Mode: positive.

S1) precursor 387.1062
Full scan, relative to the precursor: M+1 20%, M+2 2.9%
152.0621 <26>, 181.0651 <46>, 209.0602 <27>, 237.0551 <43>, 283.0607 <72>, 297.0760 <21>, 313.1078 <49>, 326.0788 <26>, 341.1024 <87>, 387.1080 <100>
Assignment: C20H19O8+; most likely C20H18O8 as [M+H]+. No structure assigned. Elutes at 87 s. CE 53.
Peaks:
  m/z 387.1080 precursor
  m/z 341.1024 C19H17O6+ loss of CH2O2
  m/z 326.0788 C18H14O6+•
  m/z 313.1078 C18H17O5+ loss of C2H2O3
  m/z 297.0760 C17H13O5+ loss of C3H6O3
  m/z 283.0607 C16H11O5+
  m/z 237.0551 C15H9O3+
  m/z 209.0602 C14H9O2+
  m/z 181.0651 C13H9O+
  m/z 152.0621 C12H8+•

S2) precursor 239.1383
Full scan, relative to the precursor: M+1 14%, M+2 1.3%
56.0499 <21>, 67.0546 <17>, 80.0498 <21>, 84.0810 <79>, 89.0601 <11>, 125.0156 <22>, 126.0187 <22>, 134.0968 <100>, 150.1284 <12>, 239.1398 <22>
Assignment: C12H19N2O3+; most likely C12H18N2O3 as [M+H]+. No structure assigned. Elutes at 87 s. CE 53.
Candidates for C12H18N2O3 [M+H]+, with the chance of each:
  CC(=O)NC(CCCCn1cccc1)C(=O)O (in silico): 22%
  not listed: 78%
Peaks:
  m/z 239.1398 precursor
  m/z 150.1284 C10H16N+ loss of C2H3NO3
  m/z 134.0968 C9H12N+
  m/z 126.0187 C5H4NO3+
  m/z 84.0810 C5H10N+
  m/z 80.0498 C5H6N+
  m/z 67.0546 C5H7+
  m/z 56.0499 C3H6N+

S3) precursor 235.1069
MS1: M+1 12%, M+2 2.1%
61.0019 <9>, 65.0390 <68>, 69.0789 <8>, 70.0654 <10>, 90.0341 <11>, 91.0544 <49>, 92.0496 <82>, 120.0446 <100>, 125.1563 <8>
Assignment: Ion formula probably C12H15N2O3+. Elutes at 91 s. CE 53.
Peaks:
  m/z 120.0446 C7H6NO+
  m/z 92.0496 C6H6N+
  m/z 91.0544 C7H7+
  m/z 90.0341 C6H4N+
  m/z 70.0654 C4H8N+
  m/z 65.0390 C5H5+

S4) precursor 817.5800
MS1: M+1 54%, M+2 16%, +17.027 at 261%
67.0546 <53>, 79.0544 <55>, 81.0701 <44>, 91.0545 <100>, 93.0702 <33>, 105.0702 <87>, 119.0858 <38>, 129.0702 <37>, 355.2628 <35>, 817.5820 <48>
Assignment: Ion formula C48H81O10+; adduct and structure open. Elutes at 97 s. CE 53.
Candidates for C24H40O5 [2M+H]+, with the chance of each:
  cholic acid, CC(CCC(=O)O)C1CCC2C3C(O)CC4CC(O)CCC4(C)C3CC(O)C12C: 17%
  1,3,12-Trihydroxycholan-24-oic acid, CC(CCC(=O)O)C1CCC2C3CCC4CC(O)CC(O)C4(C)C3CC(O)C12C: 11%
  6a,12a-Dihydroxylithocholic acid, CC(CCC(=O)O)C1CCC2C3CC(O)C4CC(O)CCC4(C)C3CC(O)C12C: 8%
  Cygnocholic acid, CC(CCC(=O)O)C1CC(O)C2C3C(O)CC4CC(O)CCC4(C)C3CCC12C: 7%
  1beta,3alpha,7alpha-Trihydroxy-5beta-cholan-24-oic Acid, CC(CCC(=O)O)C1CCC2C3C(O)CC4CC(O)CC(O)C4(C)C3CCC12C: 7%
  not listed: 50%
Peaks:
  m/z 817.5820 precursor
  m/z 129.0702 C10H9+
  m/z 119.0858 C9H11+
  m/z 105.0702 C8H9+
  m/z 93.0702 C7H9+
  m/z 91.0545 C7H7+
  m/z 81.0701 C6H9+
  m/z 79.0544 C6H7+
  m/z 67.0546 C5H7+

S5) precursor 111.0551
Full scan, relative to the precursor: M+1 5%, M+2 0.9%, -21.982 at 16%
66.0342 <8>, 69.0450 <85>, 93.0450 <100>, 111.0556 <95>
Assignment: C5H7N2O+; most likely C5H6N2O as [M+H]+. No structure assigned. Likely class: Organooxygen compounds. Elutes at 97 s. CE 53.
Candidates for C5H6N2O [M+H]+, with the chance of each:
  1-(1H-imidazol-5-yl)ethanone, CC(=O)c1cnc[nH]1: 16%
  1-(1H-pyrazol-5-yl)ethanone, CC(=O)c1ccn[nH]1: 13%
  1-(2H-imidazol-2-yl)ethanone, CC(=O)C1N=CC=N1: 6%
  not listed: 65%
Peaks:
  m/z 111.0556 precursor
  m/z 93.0450 C5H5N2+ loss of H2O
  m/z 69.0450 C3H5N2+ loss of C2H2O
  m/z 66.0342 C4H4N+ loss of CH3NO

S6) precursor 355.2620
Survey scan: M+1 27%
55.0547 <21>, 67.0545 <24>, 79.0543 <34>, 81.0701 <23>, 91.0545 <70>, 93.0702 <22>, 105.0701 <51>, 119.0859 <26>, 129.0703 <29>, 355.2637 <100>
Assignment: Ion formula C24H35O2+; adduct and structure open. Likely class: Steroids and steroid derivatives. Elutes at 97 s. CE 53.
Peaks:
  m/z 355.2637 precursor
  m/z 129.0703 C10H9+
  m/z 119.0859 C9H11+
  m/z 105.0701 C8H9+
  m/z 93.0702 C7H9+
  m/z 91.0545 C7H7+
  m/z 81.0701 C6H9+
  m/z 79.0543 C6H7+
  m/z 67.0545 C5H7+
  m/z 55.0547 C4H7+

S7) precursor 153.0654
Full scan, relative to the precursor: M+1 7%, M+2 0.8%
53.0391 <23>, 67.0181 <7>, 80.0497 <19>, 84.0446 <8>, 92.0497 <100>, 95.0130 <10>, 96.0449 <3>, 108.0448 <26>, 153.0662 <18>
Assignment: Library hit: Cn1ccc(=O)c(C(=N)O)c1; C7H8N2O2; [M+H]+. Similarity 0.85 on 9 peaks. Elutes at 100 s. CE 53.
Peaks:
  m/z 153.0662 precursor
  m/z 108.0448 C6H6NO+ loss of CH3NO
  m/z 95.0130 C5H3O2+ loss of C2H6N2
  m/z 92.0497 C6H6N+ loss of CH3NO2
  m/z 84.0446 C4H6NO+ loss of C3H3NO
  m/z 80.0497 C5H6N+ loss of C2H3NO2
  m/z 67.0181 C4H3O+ loss of C3H6N2O
  m/z 53.0391 C4H5+

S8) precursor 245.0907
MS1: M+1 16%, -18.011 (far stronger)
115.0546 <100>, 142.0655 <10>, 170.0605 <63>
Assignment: C13H13N2O3+; most likely C13H12N2O3 as [M+H]+. No structure assigned. Elutes at 123 s. CE 53.
Candidates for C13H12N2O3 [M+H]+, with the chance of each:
  2-[3-(1H-indol-2-yl)prop-2-enoylamino]acetic acid, O=C(O)CNC(=O)C=Cc1cc2ccccc2[nH]1: 21%
  Indolyl-3-acryloylglycine, O=C(O)CNC(=O)C=Cc1c[nH]c2ccccc12: 18%
  not listed: 61%
Peaks:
  m/z 170.0605 C11H8NO+ loss of C2H5NO2
  m/z 142.0655 C10H8N+
  m/z 115.0546 C9H7+

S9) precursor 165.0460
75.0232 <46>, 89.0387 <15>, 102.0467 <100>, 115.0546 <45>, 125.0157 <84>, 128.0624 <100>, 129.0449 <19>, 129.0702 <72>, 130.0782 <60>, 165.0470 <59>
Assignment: Ion formula C10H10Cl+; adduct and structure open. Elutes at 123 s. CE 53.
Candidates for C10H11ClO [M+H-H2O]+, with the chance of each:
  1-(4-chlorophenyl)cyclobutan-1-ol, OC1(c2ccc(Cl)cc2)CCC1: 15%
  1-(2-chlorophenyl)cyclobutan-1-ol, OC1(c2ccccc2Cl)CCC1: 5%
  not listed: 80%
Peaks:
  m/z 165.0470 precursor
  m/z 130.0782 C10H10+•
  m/z 129.0702 C10H9+ loss of HCl
  m/z 125.0157 C7H6Cl+ loss of C3H4
  m/z 115.0546 C9H7+ loss of CH3Cl
  m/z 102.0467 C8H6+•
  m/z 89.0387 C7H5+ loss of C3H5Cl

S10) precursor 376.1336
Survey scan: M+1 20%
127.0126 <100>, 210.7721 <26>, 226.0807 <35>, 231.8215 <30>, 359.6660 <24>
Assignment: No annotation. Elutes at 129 s. CE 53.

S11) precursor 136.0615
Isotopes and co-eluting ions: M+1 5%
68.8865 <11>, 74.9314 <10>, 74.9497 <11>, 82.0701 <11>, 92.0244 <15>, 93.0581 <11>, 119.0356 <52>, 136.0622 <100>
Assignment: Ion formula C5H6N5+; adduct and structure open. Elutes at 129 s. CE 53.
Peaks:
  m/z 136.0622 precursor
  m/z 119.0356 C5H3N4+ loss of NH3
  m/z 92.0244 C4H2N3+ loss of CH4N2

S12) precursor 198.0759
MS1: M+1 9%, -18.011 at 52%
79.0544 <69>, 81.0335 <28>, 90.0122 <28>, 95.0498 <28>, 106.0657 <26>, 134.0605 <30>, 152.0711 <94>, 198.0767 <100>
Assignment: C9H12NO4+; most likely C9H11NO4 as [M+H]+. No structure assigned. Elutes at 146 s. CE 53.
Candidates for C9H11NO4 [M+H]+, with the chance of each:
  dopa, NC(Cc1ccc(O)c(O)c1)C(=O)O: 7%
  2-(4-hydroxy-3,5-dimethyl-6-oxo-1H-pyridin-2-yl)acetic acid, Cc1c(O)nc(CC(=O)O)c(C)c1O: 5%
  CC=C1C=C(C(=O)O)NC(C(=O)O)C1 (in silico): 4%
  not listed: 84%
Peaks:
  m/z 198.0767 precursor
  m/z 152.0711 C8H10NO2+ loss of CH2O2
  m/z 134.0605 C8H8NO+ loss of CH2O2 + H2O
  m/z 106.0657 C7H8N+ loss of C2H4O4
  m/z 95.0498 C6H7O+
  m/z 81.0335 C5H5O+
  m/z 79.0544 C6H7+

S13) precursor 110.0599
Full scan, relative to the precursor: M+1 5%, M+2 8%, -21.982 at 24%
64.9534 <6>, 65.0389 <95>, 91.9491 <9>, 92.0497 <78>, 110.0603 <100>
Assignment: Ion formula C6H8NO+; adduct and structure open. Elutes at 149 s. CE 53.
Peaks:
  m/z 110.0603 precursor
  m/z 92.0497 C6H6N+ loss of H2O
  m/z 65.0389 C5H5+ loss of CH3NO

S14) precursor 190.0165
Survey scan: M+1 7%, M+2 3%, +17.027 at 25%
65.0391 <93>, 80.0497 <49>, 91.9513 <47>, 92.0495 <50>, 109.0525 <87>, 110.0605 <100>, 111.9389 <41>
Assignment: C6H8NO4S+; most likely C6H7NO4S as [M+H]+. No structure assigned. Elutes at 149 s. CE 53.
Candidates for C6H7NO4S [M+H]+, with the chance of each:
  2-Aminophenyl sulfate, Nc1ccccc1OS(=O)(=O)O: 16%
  4-aminophenyl hydrogen sulfate, Nc1ccc(OS(=O)(=O)O)cc1: 5%
  not listed: 79%
Peaks:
  m/z 110.0605 C6H8NO+ loss of SO3
  m/z 109.0525 C6H7NO+•
  m/z 92.0495 C6H6N+ loss of H2O4S
  m/z 80.0497 C5H6N+
  m/z 65.0391 C5H5+

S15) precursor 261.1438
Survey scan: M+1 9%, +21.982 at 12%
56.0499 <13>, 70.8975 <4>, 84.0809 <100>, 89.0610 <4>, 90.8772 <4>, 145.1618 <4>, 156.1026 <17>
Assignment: Ion formula C11H21N2O5+; adduct and structure open. Elutes at 149 s. CE 53.
Candidates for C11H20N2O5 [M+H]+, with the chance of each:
  CC(=O)NC(CCCCNC(C)C(=O)O)C(=O)O: 12%
  not listed: 88%
Peaks:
  m/z 156.1026 C8H14NO2+
  m/z 84.0809 C5H10N+
  m/z 56.0499 C3H6N+

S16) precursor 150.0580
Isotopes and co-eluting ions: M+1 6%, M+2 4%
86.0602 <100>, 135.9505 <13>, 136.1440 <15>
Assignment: Ion formula C5H12NO2S+; adduct and structure open. Elutes at 159 s. CE 53.
Peaks:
  m/z 86.0602 C4H8NO+ loss of CH4OS

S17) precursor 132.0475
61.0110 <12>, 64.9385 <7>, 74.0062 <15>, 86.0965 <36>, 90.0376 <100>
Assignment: Ion formula C5H10NOS+; adduct and structure open. Elutes at 159 s. CE 53.
Candidates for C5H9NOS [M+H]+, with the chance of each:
  N-(2-methylsulfanylethenyl)acetamide, CSC=CNC(C)=O: 35%
  not listed: 65%
Peaks:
  m/z 90.0376 C3H8NS+ loss of C2H2O
  m/z 74.0062 C2H4NS+ loss of C3H6O
  m/z 61.0110 C2H5S+ loss of C3H5NO

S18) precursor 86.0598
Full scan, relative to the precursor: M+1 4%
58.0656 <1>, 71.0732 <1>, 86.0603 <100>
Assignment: Ion formula C4H8NO+; adduct and structure open. Possibly formed in the source. Elutes at 162 s. CE 53.
Peaks:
  m/z 86.0603 precursor
  m/z 58.0656 C3H8N+ loss of CO

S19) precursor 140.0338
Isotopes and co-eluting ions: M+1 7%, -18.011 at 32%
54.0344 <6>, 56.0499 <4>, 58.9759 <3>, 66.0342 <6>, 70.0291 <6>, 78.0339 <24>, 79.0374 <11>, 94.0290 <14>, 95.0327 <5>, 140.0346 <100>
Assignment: C6H6NO3+; most likely C6H5NO3 as [M+H]+. No structure assigned. Elutes at 166 s. CE 53.
Candidates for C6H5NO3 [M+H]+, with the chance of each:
  4-Hydroxynicotinic acid, O=C(O)c1c[nH]ccc1=O: 50%
  5-hydroxy-4-oxo-1H-pyridine-2-carbaldehyde, O=Cc1cc(=O)c(O)c[nH]1: 4%
  3-hydroxy-4-oxo-1H-pyridine-2-carbaldehyde, O=Cc1[nH]ccc(=O)c1O: 3%
  not listed: 43%
Peaks:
  m/z 140.0346 precursor
  m/z 94.0290 C5H4NO+ loss of CH2O2
  m/z 78.0339 C5H4N+ loss of CH2O3
  m/z 70.0291 C3H4NO+ loss of C3H2O2
  m/z 66.0342 C4H4N+ loss of C2H2O3
  m/z 56.0499 C3H6N+ loss of C3O3
  m/z 54.0344 C3H4N+ loss of C3H2O3

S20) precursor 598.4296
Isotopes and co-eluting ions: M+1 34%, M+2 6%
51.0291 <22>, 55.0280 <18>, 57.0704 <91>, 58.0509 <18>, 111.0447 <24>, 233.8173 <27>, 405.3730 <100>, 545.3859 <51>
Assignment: C33H60NO8+; most likely C33H56O8 as [M+NH4]+. No structure assigned. Elutes at 166 s. CE 53.
Candidates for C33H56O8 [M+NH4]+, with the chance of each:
  CCCCCCCCCCCCCCCCCCCCCc1cc(O)cc(OC2OC(C(=O)O)C(O)C(O)C2O)c1 (in silico): 18%
  not listed: 82%
Peaks:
  m/z 545.3859 C33H53O6+ loss of 2 H2O + NH3
  m/z 405.3730 C27H49O2+
  m/z 111.0447 C6H7O2+
  m/z 57.0704 C4H9+

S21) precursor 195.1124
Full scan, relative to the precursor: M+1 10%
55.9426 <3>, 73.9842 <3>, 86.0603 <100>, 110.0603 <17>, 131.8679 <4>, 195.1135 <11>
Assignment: Ion formula C10H15N2O2+; adduct and structure open. Elutes at 169 s. CE 53.
Candidates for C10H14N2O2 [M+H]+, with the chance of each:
  N-[2-(4-aminophenoxy)ethyl]acetamide, CC(=O)NCCOc1ccc(N)cc1: 7%
  NC(=O)CCCNc1ccc(O)cc1 (in silico): 3%
  N-[2-(2-aminophenoxy)ethyl]acetamide, CC(=O)NCCOc1ccccc1N: 3%
  not listed: 87%
Peaks:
  m/z 195.1135 precursor
  m/z 110.0603 C6H8NO+ loss of C4H7NO
  m/z 86.0603 C4H8NO+

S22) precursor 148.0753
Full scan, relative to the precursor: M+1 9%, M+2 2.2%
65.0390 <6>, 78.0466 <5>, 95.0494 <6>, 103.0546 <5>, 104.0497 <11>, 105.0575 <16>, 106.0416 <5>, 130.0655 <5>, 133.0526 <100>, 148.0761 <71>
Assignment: C9H10NO+; most likely C9H9NO as [M+H]+. No structure assigned. Elutes at 173 s. CE 53.
Peaks:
  m/z 148.0761 precursor
  m/z 133.0526 C8H7NO+•
  m/z 130.0655 C9H8N+ loss of H2O
  m/z 105.0575 C7H7N+•
  m/z 104.0497 C7H6N+ loss of C2H4O
  m/z 103.0546 C8H7+ loss of CH3NO
  m/z 95.0494 C6H7O+ loss of C3H3N
  m/z 65.0390 C5H5+ loss of C4H5NO

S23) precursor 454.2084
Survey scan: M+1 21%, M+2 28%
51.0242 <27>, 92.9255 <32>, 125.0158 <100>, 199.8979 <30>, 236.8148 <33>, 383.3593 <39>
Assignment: Unassigned. Elutes at 179 s. CE 53.

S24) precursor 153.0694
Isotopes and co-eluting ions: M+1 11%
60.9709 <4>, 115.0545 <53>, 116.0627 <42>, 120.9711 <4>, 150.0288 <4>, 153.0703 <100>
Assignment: Ion formula C12H9+; adduct and structure open. Elutes at 185 s. CE 53.
Peaks:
  m/z 153.0703 precursor
  m/z 115.0545 C9H7+ loss of C3H2

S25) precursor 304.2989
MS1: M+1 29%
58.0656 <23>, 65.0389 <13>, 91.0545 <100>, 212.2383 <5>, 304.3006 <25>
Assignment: Ion formula C21H38N+; adduct and structure open. Likely class: Benzene and substituted derivatives. Elutes at 192 s. CE 53.
Peaks:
  m/z 304.3006 precursor
  m/z 212.2383 C14H30N+ loss of C7H8
  m/z 91.0545 C7H7+
  m/z 65.0389 C5H5+
  m/z 58.0656 C3H8N+

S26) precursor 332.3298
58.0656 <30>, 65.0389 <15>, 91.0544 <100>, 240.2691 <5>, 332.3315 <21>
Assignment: Benzyl-dimethyl-tetradecylammonium, CCCCCCCCCCCCCC[N+](C)(C)Cc1ccccc1 or a close isomer (C23H42N, [M]+). Likely class: Benzene and substituted derivatives. Elutes at 192 s. CE 53.
Candidates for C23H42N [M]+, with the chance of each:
  Benzyl-dimethyl-tetradecylammonium, CCCCCCCCCCCCCC[N+](C)(C)Cc1ccccc1: 94%
  not listed: 6%
Peaks:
  m/z 332.3315 precursor
  m/z 240.2691 C16H34N+ loss of C7H8
  m/z 91.0544 C7H7+
  m/z 65.0389 C5H5+
  m/z 58.0656 C3H8N+

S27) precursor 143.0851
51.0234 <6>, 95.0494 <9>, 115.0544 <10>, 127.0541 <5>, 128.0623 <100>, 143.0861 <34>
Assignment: Ion formula C11H11+; adduct and structure open. Elutes at 198 s. CE 53.
Peaks:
  m/z 143.0861 precursor
  m/z 128.0623 C10H8+•
  m/z 127.0541 C10H7+ loss of CH4
  m/z 115.0544 C9H7+ loss of C2H4
  m/z 51.0234 C4H3+ loss of C7H8

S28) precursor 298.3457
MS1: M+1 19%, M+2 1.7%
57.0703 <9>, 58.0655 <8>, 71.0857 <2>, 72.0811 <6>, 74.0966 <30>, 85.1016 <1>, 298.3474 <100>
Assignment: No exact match. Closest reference: cetrimonium, CCCCCCCCCCCCCCCC[N+](C)(C)C ([M]+ 284.3312), shifted by +14.0157 (+CH2). 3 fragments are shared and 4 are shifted. That gives C20H44N+. Reads as one more CH2 (methylated form or homolog). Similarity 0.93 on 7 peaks. Elutes at 204 s. CE 53.
Peaks:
  m/z 298.3474 precursor
  m/z 85.1016 C6H13+
  m/z 74.0966 C4H12N+
  m/z 72.0811 C4H10N+
  m/z 71.0857 C5H11+
  m/z 58.0655 C3H8N+
  m/z 57.0703 C4H9+

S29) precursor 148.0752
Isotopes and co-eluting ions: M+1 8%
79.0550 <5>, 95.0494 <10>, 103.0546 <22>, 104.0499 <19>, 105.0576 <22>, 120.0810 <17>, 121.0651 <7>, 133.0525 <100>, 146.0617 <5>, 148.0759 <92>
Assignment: C9H10NO+; most likely C9H9NO as [M+H]+. No structure assigned. Elutes at 205 s. CE 53.
Peaks:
  m/z 148.0759 precursor
  m/z 133.0525 C8H7NO+•
  m/z 121.0651 C8H9O+ loss of HCN
  m/z 120.0810 C8H10N+ loss of CO
  m/z 105.0576 C7H7N+•
  m/z 104.0499 C7H6N+ loss of C2H4O
  m/z 103.0546 C8H7+ loss of CH3NO
  m/z 95.0494 C6H7O+ loss of C3H3N
  m/z 79.0550 C6H7+ loss of C3H3NO

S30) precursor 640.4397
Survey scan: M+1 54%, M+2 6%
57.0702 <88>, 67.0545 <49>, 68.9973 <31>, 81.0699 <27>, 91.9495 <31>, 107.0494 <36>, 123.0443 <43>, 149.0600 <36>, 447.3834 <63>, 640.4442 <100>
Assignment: C35H62NO9+; most likely C35H58O9 as [M+NH4]+. No structure assigned. Elutes at 205 s. CE 53.
Candidates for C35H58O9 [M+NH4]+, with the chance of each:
  CCCCCCCCCCCCCCCCCCCCCC(=O)Cc1cc(O)cc(OC2OC(C(=O)O)C(O)C(O)C2O)c1 (in silico): 22%
  not listed: 78%
Peaks:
  m/z 640.4442 precursor
  m/z 447.3834 C29H51O3+
  m/z 149.0600 C9H9O2+
  m/z 123.0443 C7H7O2+
  m/z 107.0494 C7H7O+
  m/z 81.0699 C6H9+
  m/z 68.9973 C3HO2+
  m/z 67.0545 C5H7+
  m/z 57.0702 C4H9+

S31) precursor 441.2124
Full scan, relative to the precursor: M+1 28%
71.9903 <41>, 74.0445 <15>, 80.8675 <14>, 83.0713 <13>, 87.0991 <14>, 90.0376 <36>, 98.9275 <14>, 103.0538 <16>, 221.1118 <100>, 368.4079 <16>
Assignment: Ion formula C24H33N4S2+; adduct and structure open. Elutes at 230 s. CE 53.
Peaks:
  m/z 221.1118 C12H17N2S+
  m/z 103.0538 C8H7+
  m/z 90.0376 C3H8NS+
  m/z 71.9903 C2H2NS+

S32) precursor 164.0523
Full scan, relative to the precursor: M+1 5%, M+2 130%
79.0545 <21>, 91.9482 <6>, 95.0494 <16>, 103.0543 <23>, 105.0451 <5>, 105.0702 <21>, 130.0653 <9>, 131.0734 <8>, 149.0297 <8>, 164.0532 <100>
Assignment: Ion formula C9H10NS+; adduct and structure open. Elutes at 230 s. CE 53.
Peaks:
  m/z 164.0532 precursor
  m/z 149.0297 C8H7NS+•
  m/z 131.0734 C9H9N+•
  m/z 130.0653 C9H8N+ loss of H2S
  m/z 105.0702 C8H9+ loss of CHNS
  m/z 103.0543 C8H7+ loss of CH3NS
  m/z 79.0545 C6H7+ loss of C3H3NS

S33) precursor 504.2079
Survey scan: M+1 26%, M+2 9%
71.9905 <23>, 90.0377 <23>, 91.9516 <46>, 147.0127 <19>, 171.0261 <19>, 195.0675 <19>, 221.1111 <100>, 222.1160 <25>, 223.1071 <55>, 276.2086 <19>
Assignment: Not annotated. Elutes at 233 s. CE 53.

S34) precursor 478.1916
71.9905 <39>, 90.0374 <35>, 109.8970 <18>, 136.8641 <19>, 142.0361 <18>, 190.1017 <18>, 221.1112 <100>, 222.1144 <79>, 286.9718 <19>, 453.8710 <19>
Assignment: Unassigned. Elutes at 236 s. CE 53.

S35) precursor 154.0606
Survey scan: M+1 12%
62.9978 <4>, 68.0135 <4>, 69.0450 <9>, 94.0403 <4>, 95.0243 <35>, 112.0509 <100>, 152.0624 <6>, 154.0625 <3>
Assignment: C6H8N3O2+; most likely C6H7N3O2 as [M+H]+. No structure assigned. Elutes at 240 s. CE 53.
Candidates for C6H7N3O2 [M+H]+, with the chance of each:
  N-(2-oxo-1H-pyrimidin-6-yl)acetamide, CC(=O)Nc1ccnc(=O)[nH]1: 49%
  1-acetyl-4-aminopyrimidin-2-one, CC(=O)n1ccc(N)nc1=O: 3%
  not listed: 48%
Peaks:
  m/z 154.0625 precursor
  m/z 112.0509 C4H6N3O+ loss of C2H2O
  m/z 95.0243 C4H3N2O+ loss of C2H5NO
  m/z 94.0403 C4H4N3+ loss of C2H4O2
  m/z 69.0450 C3H5N2+ loss of C3H3NO2

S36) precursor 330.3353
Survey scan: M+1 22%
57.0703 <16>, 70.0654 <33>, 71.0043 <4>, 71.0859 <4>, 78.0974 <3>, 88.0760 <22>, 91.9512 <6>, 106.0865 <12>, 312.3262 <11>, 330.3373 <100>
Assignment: Ion formula C20H44NO2+; adduct and structure open. Elutes at 253 s. CE 53.
Peaks:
  m/z 330.3373 precursor
  m/z 312.3262 C20H42NO+ loss of H2O
  m/z 71.0859 C5H11+
  m/z 57.0703 C4H9+

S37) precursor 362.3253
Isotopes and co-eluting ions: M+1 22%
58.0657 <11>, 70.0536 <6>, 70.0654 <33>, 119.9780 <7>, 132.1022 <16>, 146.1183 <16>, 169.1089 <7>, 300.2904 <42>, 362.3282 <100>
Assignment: Ion formula C20H44NO4+; adduct and structure open. Likely class: Organonitrogen compounds. Elutes at 259 s. CE 53.
Peaks:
  m/z 362.3282 precursor
  m/z 300.2904 C18H38NO2+ loss of C2H6O2
  m/z 146.1183 C7H16NO2+
  m/z 132.1022 C6H14NO2+
  m/z 70.0654 C4H8N+
  m/z 58.0657 C3H8N+

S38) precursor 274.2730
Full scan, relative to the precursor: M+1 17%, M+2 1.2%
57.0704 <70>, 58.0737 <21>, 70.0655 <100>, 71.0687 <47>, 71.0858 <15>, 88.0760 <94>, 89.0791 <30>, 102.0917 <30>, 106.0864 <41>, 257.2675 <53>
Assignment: Ion formula C16H36NO2+; adduct and structure open. Elutes at 262 s. CE 53.
Peaks:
  m/z 71.0858 C5H11+
  m/z 57.0704 C4H9+

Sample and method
Sample origin: Rattus norvegicus
Mass spectrometer: Thermo Q Exactive Orbitrap
This injection: dose: 15 mg/kg/day; material: serum; health: chronic social isolation (depression model); treatment: fluoxetine; time: 3 weeks treatment; group: Chronic social isolation
Title: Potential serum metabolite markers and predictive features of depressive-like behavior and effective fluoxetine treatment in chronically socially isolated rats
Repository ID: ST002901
